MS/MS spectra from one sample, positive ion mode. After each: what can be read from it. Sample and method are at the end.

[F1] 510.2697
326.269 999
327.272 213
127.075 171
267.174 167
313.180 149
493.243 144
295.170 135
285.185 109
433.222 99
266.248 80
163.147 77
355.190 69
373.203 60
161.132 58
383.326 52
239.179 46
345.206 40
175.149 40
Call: Ion formula C26H40NO9+; adduct and structure open. Estimated probability 1.00. RT = 12.4 min.
Annotated peaks: 127.075: C7H11O2+; 161.132: C12H17+; 163.147: C12H19+; 175.149: C13H19+; 239.179: C18H23+; 266.248: C17H32NO+; 267.174: C19H23O+; 285.185: C19H25O2+; 313.180: C20H25O3+ loss of C6H15NO6; 326.269: C19H36NO3+ loss of C7H4O6; 345.206: C21H29O4+ loss of C5H11NO5; 433.222: C24H33O7+ loss of C2H7NO2; 493.243: C26H37O9+ loss of NH3

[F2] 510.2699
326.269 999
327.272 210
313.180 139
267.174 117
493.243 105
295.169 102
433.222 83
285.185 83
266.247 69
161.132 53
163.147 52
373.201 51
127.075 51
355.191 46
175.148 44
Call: Ion formula C26H40NO9+; adduct and structure open. Estimated probability 1.00. RT = 12.5 min.
Annotated peaks: 127.075: C7H11O2+; 161.132: C12H17+; 163.147: C12H19+; 175.148: C13H19+; 266.247: C17H32NO+; 267.174: C19H23O+; 285.185: C19H25O2+; 313.180: C20H25O3+ loss of C6H15NO6; 326.269: C19H36NO3+ loss of C7H4O6; 373.201: C22H29O5+ loss of C4H11NO4; 433.222: C24H33O7+ loss of C2H7NO2; 493.243: C26H37O9+ loss of NH3

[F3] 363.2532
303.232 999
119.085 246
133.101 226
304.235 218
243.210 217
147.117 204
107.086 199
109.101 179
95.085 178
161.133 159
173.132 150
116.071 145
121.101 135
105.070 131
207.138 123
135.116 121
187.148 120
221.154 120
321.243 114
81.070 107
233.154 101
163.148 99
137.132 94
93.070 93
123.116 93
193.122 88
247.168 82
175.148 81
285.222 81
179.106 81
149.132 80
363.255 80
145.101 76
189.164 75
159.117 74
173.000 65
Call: Ion formula C22H35O4+; adduct and structure open. Estimated probability 1.00. RT = 12.5 min.
Annotated peaks: 81.070: C6H9+; 93.070: C7H9+; 95.085: C7H11+; 105.070: C8H9+; 107.086: C8H11+; 109.101: C8H13+; 119.085: C9H11+; 121.101: C9H13+; 123.116: C9H15+; 133.101: C10H13+; 135.116: C10H15+; 137.132: C10H17+; 145.101: C11H13+; 147.117: C11H15+; 149.132: C11H17+; 159.117: C12H15+; 161.133: C12H17+; 163.148: C12H19+; 173.132: C13H17+ loss of C9H18O4; 175.148: C13H19+ loss of C9H16O4; 179.106: C11H15O2+ loss of C11H20O2; 187.148: C14H19+ loss of C8H16O4; 189.164: C14H21+ loss of C8H14O4; 193.122: C12H17O2+ loss of C10H18O2; 207.138: C13H19O2+ loss of C9H16O2; 221.154: C14H21O2+ loss of C8H14O2; 233.154: C15H21O2+ loss of C7H14O2; 243.210: C18H27+ loss of C4H8O4; 247.168: C16H23O2+ loss of C6H12O2; 285.222: C20H29O+ loss of C2H6O3; 303.232: C20H31O2+ loss of C2H4O2; 321.243: C20H33O3+ loss of C2H2O; 363.255: C22H35O4+ precursor

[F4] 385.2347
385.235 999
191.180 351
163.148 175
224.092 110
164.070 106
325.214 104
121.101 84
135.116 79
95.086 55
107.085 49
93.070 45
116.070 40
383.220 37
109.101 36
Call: C22H34NaO4+; most likely C22H34O4 as [M+Na]+. No structure assigned. Likely class: Prenol lipids. Estimated probability 0.97. RT = 12.5 min.
Annotated peaks: 93.070: C7H9+; 95.086: C7H11+; 107.085: C8H11+; 109.101: C8H13+; 121.101: C9H13+; 135.116: C10H15+; 163.148: C12H19+; 191.180: C14H23+ loss of C8H11NaO4; 325.214: C20H30NaO2+ loss of C2H4O2; 385.235: C22H34NaO4+ precursor

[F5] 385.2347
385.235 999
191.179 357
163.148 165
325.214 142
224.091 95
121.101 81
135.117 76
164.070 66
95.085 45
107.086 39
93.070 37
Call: C22H34NaO4+; most likely C22H34O4 as [M+Na]+. No structure assigned. Estimated probability 0.97. RT = 12.5 min.
Annotated peaks: 93.070: C7H9+; 95.085: C7H11+; 107.086: C8H11+; 121.101: C9H13+; 135.117: C10H15+; 163.148: C12H19+; 191.179: C14H23+ loss of C8H11NaO4; 325.214: C20H30NaO2+ loss of C2H4O2; 385.235: C22H34NaO4+ precursor

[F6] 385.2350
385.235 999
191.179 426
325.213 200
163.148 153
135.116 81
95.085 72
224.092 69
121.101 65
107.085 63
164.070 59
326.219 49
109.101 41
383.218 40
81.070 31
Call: C22H34NaO4+; most likely C22H34O4 as [M+Na]+. No structure assigned. Estimated probability 0.97. RT = 12.6 min.
Annotated peaks: 81.070: C6H9+; 95.085: C7H11+; 107.085: C8H11+; 109.101: C8H13+; 121.101: C9H13+; 135.116: C10H15+; 163.148: C12H19+; 191.179: C14H23+ loss of C8H11NaO4; 325.213: C20H30NaO2+ loss of C2H4O2; 385.235: C22H34NaO4+ precursor

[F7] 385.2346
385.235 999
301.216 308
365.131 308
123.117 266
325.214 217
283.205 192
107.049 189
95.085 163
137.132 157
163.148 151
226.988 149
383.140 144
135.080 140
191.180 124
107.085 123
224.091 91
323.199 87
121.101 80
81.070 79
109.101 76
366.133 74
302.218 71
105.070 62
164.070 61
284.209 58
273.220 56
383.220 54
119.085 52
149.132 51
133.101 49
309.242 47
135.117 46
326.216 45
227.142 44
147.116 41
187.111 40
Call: C22H34NaO4+; most likely C22H34O4 as [M+Na]+. No structure assigned. Estimated probability 0.94. RT = 12.6 min.
Annotated peaks: 81.070: C6H9+; 95.085: C7H11+; 105.070: C8H9+; 107.049: C7H7O+; 107.085: C8H11+; 109.101: C8H13+; 119.085: C9H11+; 121.101: C9H13+; 123.117: C9H15+; 133.101: C10H13+; 135.080: C9H11O+; 135.117: C10H15+; 137.132: C10H17+; 147.116: C11H15+; 149.132: C11H17+; 163.148: C12H19+; 187.111: C13H15O+ loss of C9H19NaO3; 191.180: C14H23+ loss of C8H11NaO4; 283.205: C20H27O+ loss of C2H7NaO3; 301.216: C20H29O2+ loss of C2H5NaO2; 309.242: C19H33O3+ loss of C3HNaO; 325.214: C20H30NaO2+ loss of C2H4O2; 385.235: C22H34NaO4+ precursor

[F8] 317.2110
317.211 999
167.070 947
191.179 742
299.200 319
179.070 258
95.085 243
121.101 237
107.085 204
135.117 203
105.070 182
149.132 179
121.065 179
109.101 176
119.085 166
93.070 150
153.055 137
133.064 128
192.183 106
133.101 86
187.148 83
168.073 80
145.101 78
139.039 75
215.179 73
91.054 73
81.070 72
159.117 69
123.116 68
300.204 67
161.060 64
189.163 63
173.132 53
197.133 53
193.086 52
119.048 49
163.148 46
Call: Ion formula C20H29O3+; adduct and structure open. Estimated probability 1.00. RT = 12.7 min.
Annotated peaks: 81.070: C6H9+; 91.054: C7H7+; 93.070: C7H9+; 95.085: C7H11+; 105.070: C8H9+; 107.085: C8H11+; 109.101: C8H13+; 119.048: C8H7O+ loss of C12H22O2; 119.085: C9H11+ loss of C11H18O3; 121.065: C8H9O+ loss of C12H20O2; 121.101: C9H13+ loss of C11H16O3; 123.116: C9H15+ loss of C11H14O3; 133.064: C9H9O+ loss of C11H20O2; 133.101: C10H13+ loss of C10H16O3; 135.117: C10H15+ loss of C10H14O3; 139.039: C7H7O3+ loss of C13H22; 145.101: C11H13+ loss of C9H16O3; 149.132: C11H17+ loss of C9H12O3; 153.055: C8H9O3+ loss of C12H20; 159.117: C12H15+ loss of C8H14O3; 161.060: C10H9O2+ loss of C10H20O; 163.148: C12H19+ loss of C8H10O3; 167.070: C9H11O3+ loss of C11H18; 173.132: C13H17+ loss of C7H12O3; 179.070: C10H11O3+ loss of C10H18; 187.148: C14H19+ loss of C6H10O3; 189.163: C14H21+ loss of C6H8O3; 191.179: C14H23+ loss of C6H6O3; 193.086: C11H13O3+ loss of C9H16; 197.133: C15H17+ loss of C5H12O3; 215.179: C16H23+ loss of C4H6O3; 299.200: C20H27O2+ loss of H2O; 317.211: C20H29O3+ precursor

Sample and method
Source: Dendrilla (sponge)
Material: frozen sponge tissue
Method: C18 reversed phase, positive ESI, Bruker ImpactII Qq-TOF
Extract: dichloromethane-methanol (1:1)
Setting: Solomon Islands
Project: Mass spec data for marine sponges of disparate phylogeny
